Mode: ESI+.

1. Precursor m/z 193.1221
(81.0700 473) C6H9+, (91.0542 468) C7H7+, (93.0699 385) C7H9+, (133.1013 736) C10H13+ loss of C2H4O2, (135.0442 878) C8H7O2+ loss of C4H10, (135.1170 441) C10H15+ loss of C2H2O2, (147.1170 999) C11H15+ loss of CH2O2, (157.1010 584) C12H13+ loss of 2 H2O, (175.1118 872) C12H15O+ loss of H2O, (193.1224 764) C12H17O2+ (precursor)
-> Composition C12H17O2+; not identified further. Confidence 1.00. Retention time: 3.6 min.

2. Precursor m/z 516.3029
(70.0654 472) C4H8N+, (72.0810 290) C4H10N+, (86.0965 999) C5H12N+, (110.0714 331), (120.0809 303) C8H10N+, (126.0221 979) C2H8NO3S+, (209.1328 273) C16H17+, (319.2420 318) C24H31+, (337.2520 607) C24H33O+, (462.2671 441) C26H40NO4S+ loss of 3 H2O
-> Formula C26H45NO7S ([M+H]+), rings plus double bonds: 5. No structure assigned. Retention time: 3.2 min.

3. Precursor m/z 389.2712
(71.0858 197) C5H11+, (81.0700 209) C6H9+, (95.0856 221) C7H11+, (149.0234 999) C8H5O3+, (159.1168 215) C12H15+, (335.2369 186) C24H31O+ loss of 3 H2O, (353.2475 497) C24H33O2+ loss of 2 H2O, (355.2636 208), (371.2580 640) C24H35O3+ loss of H2O, (372.2592 298)
-> Composition C24H37O4+; not identified further. Possibly formed in the source. Confidence 1.00. Retention time: 3.8 min.

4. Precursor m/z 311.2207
(67.0546 259) C5H7+, (81.0700 509) C6H9+, (93.0699 262) C7H9+, (95.0855 429) C7H11+, (109.1013 301) C8H13+, (121.1014 346), (163.0753 318) C10H11O2+, (275.1690 265), (275.2047 692), (293.2104 999) C18H29O3+ loss of H2O
-> Composition C18H31O4+; not identified further. Confidence 1.00. Retention time: 3.7 min.

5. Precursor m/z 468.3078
(70.0654 74) C4H8N+, (84.0809 60) C5H10N+, (86.0965 127) C5H12N+, (95.0603 77) C5H7N2+, (109.1013 68) C8H13+, (110.0714 884) C5H8N3+, (112.0870 62) C5H10N3+, (156.0768 999) C6H10N3O2+, (422.3014 122) C23H40N3O4+ loss of CH2O2, (468.3073 998) C24H42N3O6+ (precursor)
-> Ion C24H42N3O6+, likely [M+H]+ of C24H41N3O6; structure open. Likely class: Carboxylic acids and derivatives. Confidence 0.92. Retention time: 3.2 min.

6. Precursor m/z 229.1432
(81.0700 263) C6H9+, (105.0699 179) C8H9+, (119.0857 168) C9H11+, (123.1169 237) C9H15+, (147.1169 999) C11H15+ loss of CH6O4, (148.1203 152), (157.1012 189) C12H13+ loss of H8O4, (165.1274 465) C11H17O+ loss of CH2O2 + H2O, (175.1118 239) C12H15O+ loss of 3 H2O, (229.1432 859) C12H21O4+ (precursor)
-> Composition C12H21O4+; not identified further. Confidence 1.00. Retention time: 3.5 min.

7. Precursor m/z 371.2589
(81.0701 298) C6H9+, (95.0855 356) C7H11+, (107.0856 440) C8H11+, (119.0857 286) C9H11+, (133.1014 308) C10H13+, (199.1484 280) C15H19+, (213.1640 316) C16H21+, (353.2477 845) C24H33O2+ loss of H2O, (354.2513 290), (371.2594 999) C24H35O3+ (precursor)
-> The ion is best explained as C24H35O3+. Retention time: 3.7 min.

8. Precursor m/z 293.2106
(67.0546 448) C5H7+, (81.0701 683) C6H9+, (93.0700 439) C7H9+, (95.0856 559) C7H11+, (107.0857 441) C8H11+, (119.0858 338) C9H11+, (121.1014 471), (133.1014 398) C10H13+, (275.2001 999) C18H27O2+ loss of H2O, (293.2100 568) C18H29O3+ (precursor)
-> Composition C18H29O3+; not identified further. Likely class: Fatty Acyls. Confidence 1.00. Retention time: 3.7 min.

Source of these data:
Sample origin: Mus musculus
MS platform: Q-Exactive
Preparation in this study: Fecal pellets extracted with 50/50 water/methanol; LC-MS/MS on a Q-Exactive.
This injection: setting: On counter; medium: high-fat diet; extract: 50/50 water/methanol; material: feces; time: collection 1; treatment: room air control; genotype: LDLR knockout; latitude and longitude as deposited: 32.84 N, 117.26 W; cage: 8; dose: 6 weeks
Dataset: Mouse Fecal Metabolites
